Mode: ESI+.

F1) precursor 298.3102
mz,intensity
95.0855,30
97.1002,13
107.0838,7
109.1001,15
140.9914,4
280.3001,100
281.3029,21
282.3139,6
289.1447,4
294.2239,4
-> Likely formula C19H39NO ([M+H]+, ion C19H40NO+). RT = 10.3 min.
Assigned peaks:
m/z 280.3001 C19H38N+ loss of H2O
m/z 109.1001 C8H13+
m/z 107.0838 C8H11+
m/z 97.1002 C7H13+
m/z 95.0855 C7H11+

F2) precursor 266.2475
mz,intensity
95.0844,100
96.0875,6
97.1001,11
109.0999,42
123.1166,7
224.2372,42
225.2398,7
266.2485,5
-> Ion formula C17H32NO+; adduct and structure open. RT = 10.6 min.
Assigned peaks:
m/z 266.2485 C17H32NO+ (precursor)
m/z 224.2372 C15H30N+ loss of C2H2O
m/z 123.1166 C9H15+
m/z 109.0999 C8H13+
m/z 97.1001 C7H13+
m/z 95.0844 C7H11+

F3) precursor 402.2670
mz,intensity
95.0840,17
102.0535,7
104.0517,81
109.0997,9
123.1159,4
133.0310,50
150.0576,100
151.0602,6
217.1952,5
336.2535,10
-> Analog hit: 3-hydroxylauroyl methionine | CCCCCCCCCC(O)CC(=O)NC(CCSC)C(=O)O | [M+H]+ | delta +54.0470 | +C4H6. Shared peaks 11, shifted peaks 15. Ion C21H40NO4S+, neutral C21H39NO4S. The formula is firmer than the structure. RT = 10.8 min.
Assigned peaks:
m/z 150.0576 C5H12NO2S+
m/z 133.0310 C5H9O2S+
m/z 123.1159 C9H15+
m/z 109.0997 C8H13+
m/z 104.0517 C4H10NS+
m/z 102.0535 C4H8NO2+
m/z 95.0840 C7H11+

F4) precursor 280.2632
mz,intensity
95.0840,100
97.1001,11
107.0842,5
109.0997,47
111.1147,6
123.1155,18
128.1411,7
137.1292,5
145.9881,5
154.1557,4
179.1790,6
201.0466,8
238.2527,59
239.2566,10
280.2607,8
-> Ion formula C18H34NO+; adduct and structure open. RT = 11.0 min.
Assigned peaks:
m/z 280.2607 C18H34NO+ (precursor)
m/z 238.2527 C16H32N+ loss of C2H2O
m/z 179.1790 C13H23+
m/z 128.1411 C8H18N+
m/z 123.1155 C9H15+
m/z 111.1147 C8H15+
m/z 109.0997 C8H13+
m/z 107.0842 C8H11+
m/z 97.1001 C7H13+
m/z 95.0840 C7H11+

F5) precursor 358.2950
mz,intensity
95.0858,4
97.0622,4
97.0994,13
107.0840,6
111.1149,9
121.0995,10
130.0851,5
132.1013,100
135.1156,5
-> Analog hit: 3-hydroxytetradecanoyl glycine | CCCCCCCCCCCC(O)CC(=O)NCC(=O)O | [M+H]+ | delta +56.0626 | +C4H8. (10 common, 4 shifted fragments) Likely C20H39NO4, observed as [M+H]+. The link is tentative. RT = 11.0 min.
Assigned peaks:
m/z 135.1156 C10H15+
m/z 132.1013 C6H14NO2+
m/z 130.0851 C6H12NO2+
m/z 121.0995 C9H13+
m/z 111.1149 C8H15+
m/z 107.0840 C8H11+
m/z 97.0994 C7H13+
m/z 95.0858 C7H11+

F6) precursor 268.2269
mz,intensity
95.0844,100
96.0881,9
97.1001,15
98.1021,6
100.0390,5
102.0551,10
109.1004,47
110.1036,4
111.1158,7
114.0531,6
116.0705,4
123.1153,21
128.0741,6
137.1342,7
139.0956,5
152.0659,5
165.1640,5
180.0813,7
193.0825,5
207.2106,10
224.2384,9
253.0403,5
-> Ion formula C16H30NO2+; adduct and structure open. RT = 11.5 min.
Assigned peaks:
m/z 224.2384 C15H30N+ loss of CO2
m/z 207.2106 C15H27+ loss of CH3NO2
m/z 165.1640 C12H21+
m/z 123.1153 C9H15+
m/z 116.0705 C5H10NO2+
m/z 114.0531 C5H8NO2+
m/z 111.1158 C8H15+
m/z 109.1004 C8H13+
m/z 102.0551 C4H8NO2+
m/z 100.0390 C4H6NO2+
m/z 97.1001 C7H13+
m/z 95.0844 C7H11+

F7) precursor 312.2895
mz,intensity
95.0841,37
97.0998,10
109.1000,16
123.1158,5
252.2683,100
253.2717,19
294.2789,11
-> Level 4: C19H37NO2 | [M+H]+. RT = 11.5 min.
Assigned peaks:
m/z 294.2789 C19H36NO+ loss of H2O
m/z 252.2683 C17H34N+ loss of C2H4O2
m/z 123.1158 C9H15+
m/z 109.1000 C8H13+
m/z 97.0998 C7H13+
m/z 95.0841 C7H11+

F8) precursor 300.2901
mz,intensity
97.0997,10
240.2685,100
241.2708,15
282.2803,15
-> Likely formula C18H37NO2 ([M+H]+, ion C18H38NO2+). RT = 11.8 min.
Candidates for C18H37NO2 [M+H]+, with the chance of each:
N-[(2S,3R)-3-hydroxyhexadecan-2-yl]acetamide, CCCCCCCCCCCCCC(O)C(C)NC(C)=O 22%
N-(16-hydroxyhexadecyl)acetamide, CC(=O)NCCCCCCCCCCCCCCCCO 18%
N-(2-hydroxyhexadecan-6-yl)acetamide, CCCCCCCCCCC(CCCC(C)O)NC(C)=O 3%
something else 57%
Assigned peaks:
m/z 282.2803 C18H36NO+ loss of H2O
m/z 240.2685 C16H34N+ loss of C2H4O2
m/z 97.0997 C7H13+

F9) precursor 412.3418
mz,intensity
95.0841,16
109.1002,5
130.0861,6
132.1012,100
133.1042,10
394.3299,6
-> Ion formula C24H46NO4+; adduct and structure open. Class: Carboxylic acids and derivatives. RT = 12.3 min.
Assigned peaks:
m/z 394.3299 C24H44NO3+ loss of H2O
m/z 132.1012 C6H14NO2+
m/z 130.0861 C6H12NO2+
m/z 109.1002 C8H13+
m/z 95.0841 C7H11+

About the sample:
Organism or sample type: Photorhabdus or Xenorhabdus
Acquired on: impact
Preparation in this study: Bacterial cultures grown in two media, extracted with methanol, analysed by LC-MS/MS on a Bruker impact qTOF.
Method: Bruker impact qTOF LC-MS/MS
Material: bacterial culture extract
Extract: methanol
Title: PhotoXeno Thai screen
